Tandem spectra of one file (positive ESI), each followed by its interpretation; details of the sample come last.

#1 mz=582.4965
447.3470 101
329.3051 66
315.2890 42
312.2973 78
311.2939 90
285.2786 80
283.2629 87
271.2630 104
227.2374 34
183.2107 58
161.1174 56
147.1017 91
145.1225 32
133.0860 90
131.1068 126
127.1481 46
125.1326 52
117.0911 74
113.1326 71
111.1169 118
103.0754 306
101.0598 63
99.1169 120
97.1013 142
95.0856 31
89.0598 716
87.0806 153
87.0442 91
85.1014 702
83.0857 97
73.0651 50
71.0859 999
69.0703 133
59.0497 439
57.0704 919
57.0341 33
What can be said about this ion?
Ion C31H68NO8+, likely [M+NH4]+ of C31H64O8; structure open. Class: Organooxygen compounds. Confidence 0.96. Eluted at 355 s.
Fragment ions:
- 57.0704: C4H9+
- 59.0497: C3H7O+
- 69.0703: C5H9+
- 71.0859: C5H11+
- 73.0651: C4H9O+
- 83.0857: C6H11+
- 85.1014: C6H13+
- 87.0442: C4H7O2+
- 87.0806: C5H11O+
- 97.1013: C7H13+
- 99.1169: C7H15+
- 101.0598: C5H9O2+
- 103.0754: C5H11O2+
- 111.1169: C8H15+
- 113.1326: C8H17+
- 117.0911: C6H13O2+
- 125.1326: C9H17+
- 127.1481: C9H19+
- 131.1068: C7H15O2+
- 147.1017: C7H15O3+
- 161.1174: C8H17O3+
- 183.2107: C13H27+
- 271.2630: C17H35O2+
- 283.2629: C18H35O2+
- 285.2786: C18H37O2+
- 311.2939: C20H39O2+
- 315.2890: C19H39O3+
Structure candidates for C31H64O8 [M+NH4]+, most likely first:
- CCCCCCCCCCCCCOCC(C)OCC(C)OCC(C)OCC(C)OCCOCCOCCO (11%)
- CCCCCCCCCCCCCOCCOCC(C)OCC(C)OCC(C)OCC(C)OCCOCCO (in silico) (9%)
- not listed (80%)

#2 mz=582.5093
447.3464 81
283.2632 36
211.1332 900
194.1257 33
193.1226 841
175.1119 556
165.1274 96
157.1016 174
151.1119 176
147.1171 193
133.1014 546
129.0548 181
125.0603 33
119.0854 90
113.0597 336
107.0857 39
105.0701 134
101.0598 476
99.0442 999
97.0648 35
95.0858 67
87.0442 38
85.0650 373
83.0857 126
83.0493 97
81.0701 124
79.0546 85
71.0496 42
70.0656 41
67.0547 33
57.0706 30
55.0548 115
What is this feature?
Tentative composition C35H68NO5+. This ion alone may not settle the call. Confidence 0.55. Eluted at 451 s.
Fragment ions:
- 55.0548: C4H7+
- 70.0656: C4H8N+
- 71.0496: C4H7O+
- 79.0546: C6H7+
- 81.0701: C6H9+
- 83.0493: C5H7O+
- 83.0857: C6H11+
- 85.0650: C5H9O+
- 95.0858: C7H11+
- 99.0442: C5H7O2+
- 101.0598: C5H9O2+
- 105.0701: C8H9+
- 113.0597: C6H9O2+
- 119.0854: C9H11+
- 129.0548: C6H9O3+
- 147.1171: C11H15+
- 151.1119: C10H15O+
- 157.1016: C12H13+
- 165.1274: C11H17O+
- 175.1119: C12H15O+
- 193.1226: C12H17O2+
- 211.1332: C12H19O3+

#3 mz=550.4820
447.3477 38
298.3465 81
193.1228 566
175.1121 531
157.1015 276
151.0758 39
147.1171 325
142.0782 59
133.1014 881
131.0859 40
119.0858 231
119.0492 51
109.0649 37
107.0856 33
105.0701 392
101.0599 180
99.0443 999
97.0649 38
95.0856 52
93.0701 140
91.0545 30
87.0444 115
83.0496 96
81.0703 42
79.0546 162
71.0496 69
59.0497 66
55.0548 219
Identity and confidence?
Formula only (level 4): ion C34H64NO4+; adduct uncertain. Eluted at 457 s.
Fragment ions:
- 55.0548: C4H7+
- 59.0497: C3H7O+
- 71.0496: C4H7O+
- 79.0546: C6H7+
- 81.0703: C6H9+
- 83.0496: C5H7O+
- 87.0444: C4H7O2+
- 93.0701: C7H9+
- 95.0856: C7H11+
- 99.0443: C5H7O2+
- 101.0599: C5H9O2+
- 105.0701: C8H9+
- 119.0492: C8H7O+
- 119.0858: C9H11+
- 147.1171: C11H15+
- 157.1015: C12H13+
- 175.1121: C12H15O+
- 193.1228: C12H17O2+
- 298.3465: C20H44N+

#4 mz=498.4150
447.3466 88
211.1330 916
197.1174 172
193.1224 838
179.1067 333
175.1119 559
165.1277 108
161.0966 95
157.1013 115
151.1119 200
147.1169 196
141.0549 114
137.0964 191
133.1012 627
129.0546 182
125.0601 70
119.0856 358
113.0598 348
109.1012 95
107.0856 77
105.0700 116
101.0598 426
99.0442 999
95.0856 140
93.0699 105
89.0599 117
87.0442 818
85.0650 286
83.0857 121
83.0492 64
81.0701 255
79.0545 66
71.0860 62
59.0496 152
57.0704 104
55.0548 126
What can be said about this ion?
Formula only (level 4): ion C29H56NO5+; adduct uncertain. Eluted at 368 s.
Fragment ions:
- 55.0548: C4H7+
- 57.0704: C4H9+
- 59.0496: C3H7O+
- 71.0860: C5H11+
- 79.0545: C6H7+
- 81.0701: C6H9+
- 83.0492: C5H7O+
- 83.0857: C6H11+
- 85.0650: C5H9O+
- 87.0442: C4H7O2+
- 93.0699: C7H9+
- 95.0856: C7H11+
- 99.0442: C5H7O2+
- 101.0598: C5H9O2+
- 105.0700: C8H9+
- 107.0856: C8H11+
- 109.1012: C8H13+
- 113.0598: C6H9O2+
- 119.0856: C9H11+
- 125.0601: C7H9O2+
- 129.0546: C6H9O3+
- 137.0964: C9H13O+
- 141.0549: C7H9O3+
- 147.1169: C11H15+
- 151.1119: C10H15O+
- 157.1013: C12H13+
- 161.0966: C11H13O+
- 165.1277: C11H17O+
- 175.1119: C12H15O+
- 179.1067: C11H15O2+
- 193.1224: C12H17O2+
- 197.1174: C11H17O3+
- 211.1330: C12H19O3+

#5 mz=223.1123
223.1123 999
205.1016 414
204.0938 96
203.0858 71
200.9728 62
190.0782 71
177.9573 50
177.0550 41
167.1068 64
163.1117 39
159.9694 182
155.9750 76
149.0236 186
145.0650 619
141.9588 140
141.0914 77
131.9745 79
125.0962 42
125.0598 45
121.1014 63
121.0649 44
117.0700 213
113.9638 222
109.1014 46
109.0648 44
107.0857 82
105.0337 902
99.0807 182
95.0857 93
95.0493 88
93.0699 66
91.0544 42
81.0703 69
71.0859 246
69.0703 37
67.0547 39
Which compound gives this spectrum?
Ion formula C16H15O+; adduct and structure open. Confidence 0.96. Eluted at 314 s.
Fragment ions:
- 67.0547: C5H7+ (C11H8O lost)
- 69.0703: C5H9+ (C11H6O lost)
- 81.0703: C6H9+ (C10H6O lost)
- 91.0544: C7H7+ (C9H8O lost)
- 93.0699: C7H9+ (C9H6O lost)
- 95.0493: C6H7O+ (C10H8 lost)
- 105.0337: C7H5O+ (C9H10 lost)
- 107.0857: C8H11+ (C8H4O lost)
- 109.0648: C7H9O+ (C9H6 lost)
- 117.0700: C9H9+ (C7H6O lost)
- 121.0649: C8H9O+ (C8H6 lost)
- 145.0650: C10H9O+ (C6H6 lost)
- 204.0938: C16H12+•
- 205.1016: C16H13+ (H2O lost)
- 223.1123: C16H15O+ precursor
Structure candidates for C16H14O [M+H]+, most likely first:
- 3-(4-methylphenyl)-1-phenylprop-2-en-1-one, Cc1ccc(C=CC(=O)c2ccccc2)cc1 (19%)
- Dypnone, CC(=CC(=O)c1ccccc1)c1ccccc1 (14%)
- not listed (67%)

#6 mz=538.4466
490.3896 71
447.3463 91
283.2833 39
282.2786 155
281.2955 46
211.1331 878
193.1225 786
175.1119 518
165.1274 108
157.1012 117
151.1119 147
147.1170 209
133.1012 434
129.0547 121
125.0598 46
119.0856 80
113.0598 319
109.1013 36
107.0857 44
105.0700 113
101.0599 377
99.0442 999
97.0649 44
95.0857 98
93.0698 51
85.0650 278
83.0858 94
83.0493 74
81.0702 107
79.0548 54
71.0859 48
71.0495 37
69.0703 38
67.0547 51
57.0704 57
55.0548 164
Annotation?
Tentative composition C32H60NO5+. Confidence 0.86. Eluted at 376 s.
Fragment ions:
- 55.0548: C4H7+
- 57.0704: C4H9+
- 67.0547: C5H7+
- 71.0859: C5H11+
- 79.0548: C6H7+
- 81.0702: C6H9+
- 83.0493: C5H7O+
- 83.0858: C6H11+
- 85.0650: C5H9O+
- 93.0698: C7H9+
- 95.0857: C7H11+
- 97.0649: C6H9O+
- 99.0442: C5H7O2+
- 101.0599: C5H9O2+
- 105.0700: C8H9+
- 107.0857: C8H11+
- 113.0598: C6H9O2+
- 119.0856: C9H11+
- 125.0598: C7H9O2+
- 129.0547: C6H9O3+
- 147.1170: C11H15+
- 151.1119: C10H15O+
- 157.1012: C12H13+
- 165.1274: C11H17O+
- 175.1119: C12H15O+
- 193.1225: C12H17O2+
- 211.1331: C12H19O3+
- 282.2786: C18H36NO+
- 490.3896: C30H52NO4+ (C2H8O lost)

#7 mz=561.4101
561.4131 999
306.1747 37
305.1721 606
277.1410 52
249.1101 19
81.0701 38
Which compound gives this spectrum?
Ion C32H58NaO6+, likely [M+Na]+ of C32H58O6; structure open. Class: Fatty Acyls. Confidence 0.98. Eluted at 384 s.
Fragment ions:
- 81.0701: C6H9+
- 277.1410: C14H22NaO4+
- 305.1721: C16H26NaO4+
- 561.4131: C32H58NaO6+ precursor

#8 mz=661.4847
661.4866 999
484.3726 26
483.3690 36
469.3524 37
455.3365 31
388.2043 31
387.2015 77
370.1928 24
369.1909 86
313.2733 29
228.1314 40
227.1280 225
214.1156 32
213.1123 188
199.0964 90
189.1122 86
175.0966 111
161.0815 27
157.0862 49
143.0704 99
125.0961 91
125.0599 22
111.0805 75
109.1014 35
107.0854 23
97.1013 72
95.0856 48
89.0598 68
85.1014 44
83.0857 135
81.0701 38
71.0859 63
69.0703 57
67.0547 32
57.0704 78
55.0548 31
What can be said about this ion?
Ion C34H70NaO10+, likely [M+Na]+ of C34H70O10; structure open. Class: Organooxygen compounds. This ion alone may not settle the call. Confidence 0.92. Eluted at 348 s.
Fragment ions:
- 55.0548: C4H7+
- 57.0704: C4H9+
- 67.0547: C5H7+
- 69.0703: C5H9+
- 71.0859: C5H11+
- 81.0701: C6H9+
- 83.0857: C6H11+
- 85.1014: C6H13+
- 95.0856: C7H11+
- 97.1013: C7H13+
- 107.0854: C8H11+
- 109.1014: C8H13+
- 111.0805: C7H11O+
- 125.0599: C7H9O2+
- 143.0704: C7H11O3+
- 157.0862: C8H13O3+
- 161.0815: C7H13O4+
- 175.0966: C8H15O4+
- 189.1122: C9H17O4+
- 199.0964: C10H15O4+
- 213.1123: C11H17O4+
- 227.1280: C12H19O4+
- 313.2733: C19H37O3+
- 455.3365: C24H48NaO6+
- 469.3524: C25H50NaO6+ (C9H20O4 lost)
- 661.4866: C34H70NaO10+ precursor

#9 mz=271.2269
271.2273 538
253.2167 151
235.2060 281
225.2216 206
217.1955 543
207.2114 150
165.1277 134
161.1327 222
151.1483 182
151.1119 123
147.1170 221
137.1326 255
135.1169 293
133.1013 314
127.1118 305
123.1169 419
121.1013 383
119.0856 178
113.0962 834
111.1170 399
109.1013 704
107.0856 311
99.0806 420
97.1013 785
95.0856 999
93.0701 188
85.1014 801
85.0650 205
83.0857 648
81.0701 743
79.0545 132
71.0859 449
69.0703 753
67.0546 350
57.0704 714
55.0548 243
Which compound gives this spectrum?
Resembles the [M+H-H2O]+ spectrum of 9,10-Dihydroxystearic acid (CCCCCCCCC(O)C(O)CCCCCCCC(=O)O, m/z 299.2581); the precursor differs by -C2H4. 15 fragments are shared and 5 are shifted. Ion formula C16H31O3+. The link is tentative. Eluted at 315 s.
Fragment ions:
- 55.0548: C4H7+
- 57.0704: C4H9+
- 67.0546: C5H7+
- 69.0703: C5H9+
- 71.0859: C5H11+
- 81.0701: C6H9+ (C10H22O3 lost)
- 83.0857: C6H11+ (C10H20O3 lost)
- 85.1014: C6H13+ (C10H18O3 lost)
- 95.0856: C7H11+ (C9H20O3 lost)
- 97.1013: C7H13+ (C9H18O3 lost)
- 109.1013: C8H13+ (C8H18O3 lost)
- 111.1170: C8H15+ (C8H16O3 lost)
- 113.0962: C7H13O+ (C9H18O2 lost)
- 119.0856: C9H11+ (C7H20O3 lost)
- 123.1169: C9H15+ (C7H16O3 lost)
- 127.1118: C8H15O+ (C8H16O2 lost)
- 147.1170: C11H15+ (C5H16O3 lost)
- 217.1955: C16H25+ (3 H2O lost)
- 225.2216: C15H29O+ (CH2O2 lost)
- 235.2060: C16H27O+ (2 H2O lost)
- 271.2273: C16H31O3+ precursor

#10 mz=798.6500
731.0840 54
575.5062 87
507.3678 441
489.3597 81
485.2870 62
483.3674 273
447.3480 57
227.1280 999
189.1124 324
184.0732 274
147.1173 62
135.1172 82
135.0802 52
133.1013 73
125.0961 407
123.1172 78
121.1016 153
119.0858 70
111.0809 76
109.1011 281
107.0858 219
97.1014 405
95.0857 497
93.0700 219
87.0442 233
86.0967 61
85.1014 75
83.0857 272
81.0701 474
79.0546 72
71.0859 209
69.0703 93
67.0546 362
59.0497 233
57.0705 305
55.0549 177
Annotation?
Ion C46H88NO9+, likely [M+NH4]+ of C46H84O9; structure open. Confidence 0.95. Eluted at 442 s.
Fragment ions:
- 55.0549: C4H7+
- 57.0705: C4H9+
- 59.0497: C3H7O+
- 67.0546: C5H7+
- 69.0703: C5H9+
- 71.0859: C5H11+
- 79.0546: C6H7+
- 81.0701: C6H9+
- 83.0857: C6H11+
- 85.1014: C6H13+
- 87.0442: C4H7O2+
- 93.0700: C7H9+
- 95.0857: C7H11+
- 97.1014: C7H13+
- 107.0858: C8H11+
- 109.1011: C8H13+
- 111.0809: C7H11O+
- 119.0858: C9H11+
- 123.1172: C9H15+
- 135.0802: C9H11O+
- 135.1172: C10H15+
- 147.1173: C11H15+
- 184.0732: C9H12O4+•
- 189.1124: C9H17O4+
- 227.1280: C12H19O4+
- 483.3674: C28H51O6+
- 575.5062: C37H67O4+

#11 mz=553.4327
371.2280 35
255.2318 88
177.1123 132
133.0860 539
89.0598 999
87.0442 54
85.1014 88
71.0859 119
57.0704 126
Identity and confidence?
Ion C29H61O9+, likely [M+H]+ of C29H60O9; structure open. Class: Organooxygen compounds. Confidence 0.98. Eluted at 333 s.
Fragment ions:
- 57.0704: C4H9+
- 71.0859: C5H11+
- 85.1014: C6H13+
- 87.0442: C4H7O2+
- 89.0598: C4H9O2+
- 177.1123: C8H17O4+
- 255.2318: C16H31O2+
Structure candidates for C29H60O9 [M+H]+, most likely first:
- CCCCCCCCCCCCCOCCOCCOCCOCCOCCOCCOCCOCCO (27%)
- CCCCCCC(C)CCCCCOCCOCCOCCOCCOCCOCCOCCOCCO (in silico) (3%)
- not listed (70%)

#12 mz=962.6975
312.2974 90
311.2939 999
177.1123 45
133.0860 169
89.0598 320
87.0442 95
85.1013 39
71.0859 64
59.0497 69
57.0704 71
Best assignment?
Ion C48H100NO17+, likely [M+NH4]+ of C48H96O17; structure open. Confidence 0.93. Eluted at 356 s.
Fragment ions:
- 57.0704: C4H9+
- 59.0497: C3H7O+
- 71.0859: C5H11+
- 87.0442: C4H7O2+
- 89.0598: C4H9O2+
- 177.1123: C8H17O4+
- 311.2939: C20H39O2+
Structure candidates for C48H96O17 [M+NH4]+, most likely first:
- CCCCCCCCCCCCCCCCCC(=O)OCCOCCOCCOCCOCCOCCOCCOCCOCCOCCOCCOCCOCCOCCOCCO (in silico) (20%)
- not listed (80%)

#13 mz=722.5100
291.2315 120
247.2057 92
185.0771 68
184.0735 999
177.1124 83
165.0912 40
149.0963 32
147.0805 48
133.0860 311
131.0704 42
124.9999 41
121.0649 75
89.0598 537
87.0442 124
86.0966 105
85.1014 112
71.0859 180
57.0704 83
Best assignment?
Precursor ion composition C41H73NO7P+; no structure assigned. Eluted at 321 s.
Fragment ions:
- 57.0704: C4H9+
- 71.0859: C5H11+
- 85.1014: C6H13+
- 86.0966: C5H12N+
- 87.0442: C4H7O2+
- 121.0649: C8H9O+
- 124.9999: C2H6O4P+
- 131.0704: C6H11O3+
- 147.0805: C10H11O+
- 165.0912: C10H13O2+
- 184.0735: C5H15NO4P+
- 247.2057: C17H27O+
- 291.2315: C19H31O2+

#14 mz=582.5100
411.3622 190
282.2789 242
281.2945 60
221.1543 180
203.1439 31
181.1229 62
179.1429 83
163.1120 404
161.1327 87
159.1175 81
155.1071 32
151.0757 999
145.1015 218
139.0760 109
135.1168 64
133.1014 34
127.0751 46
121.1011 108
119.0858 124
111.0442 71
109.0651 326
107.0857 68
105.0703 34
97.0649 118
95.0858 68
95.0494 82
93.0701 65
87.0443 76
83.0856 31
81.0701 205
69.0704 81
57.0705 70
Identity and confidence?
The ion is best explained as C35H68NO5+. Eluted at 425 s.
Fragment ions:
- 57.0705: C4H9+
- 69.0704: C5H9+
- 81.0701: C6H9+
- 87.0443: C4H7O2+
- 93.0701: C7H9+
- 95.0494: C6H7O+
- 95.0858: C7H11+
- 97.0649: C6H9O+
- 107.0857: C8H11+
- 109.0651: C7H9O+
- 111.0442: C6H7O2+
- 119.0858: C9H11+
- 127.0751: C7H11O2+
- 135.1168: C10H15+
- 139.0760: C8H11O2+
- 145.1015: C11H13+
- 151.0757: C9H11O2+
- 159.1175: C12H15+
- 161.1327: C12H17+
- 163.1120: C11H15O+
- 179.1429: C12H19O+
- 181.1229: C11H17O2+
- 221.1543: C14H21O2+
- 282.2789: C18H36NO+

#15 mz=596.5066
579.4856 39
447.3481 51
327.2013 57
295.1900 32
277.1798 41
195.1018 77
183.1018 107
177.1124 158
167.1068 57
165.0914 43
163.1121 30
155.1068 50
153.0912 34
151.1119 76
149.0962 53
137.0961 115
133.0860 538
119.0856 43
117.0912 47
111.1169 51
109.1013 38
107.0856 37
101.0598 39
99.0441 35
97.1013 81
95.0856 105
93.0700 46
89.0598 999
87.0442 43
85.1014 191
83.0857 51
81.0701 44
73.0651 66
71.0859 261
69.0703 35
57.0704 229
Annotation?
Ion C32H70NO8+, likely [M+NH4]+ of C32H66O8; structure open. Class: Organooxygen compounds. Confidence 0.94. Eluted at 374 s.
Fragment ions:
- 57.0704: C4H9+
- 71.0859: C5H11+
- 73.0651: C4H9O+
- 81.0701: C6H9+
- 83.0857: C6H11+
- 85.1014: C6H13+
- 87.0442: C4H7O2+
- 93.0700: C7H9+
- 95.0856: C7H11+
- 97.1013: C7H13+
- 111.1169: C8H15+
- 117.0912: C6H13O2+
- 119.0856: C9H11+
- 137.0961: C9H13O+
- 149.0962: C10H13O+
- 151.1119: C10H15O+
- 155.1068: C9H15O2+
- 165.0914: C10H13O2+
- 167.1068: C10H15O2+
- 183.1018: C10H15O3+
- 195.1018: C11H15O3+
- 277.1798: C17H25O3+
- 327.2013: C14H31O8+
Structure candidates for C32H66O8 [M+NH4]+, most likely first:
- CCCCCCCCCCCCCCCCCCOCCOCCOCCOCCOCCOCCOCCO (51%)
- not listed (49%)

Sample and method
Organism: Homo sapiens
Instrument: Q Exactive
Extract: ethanol-water (9:1)
Clinical group: healthy
Method: C18 positive ESI, Q Exactive
Material: nasal cavity
Dataset: Amerindians UrbanizationGradient
Keywords: feces, urine, skin, urban
MassIVE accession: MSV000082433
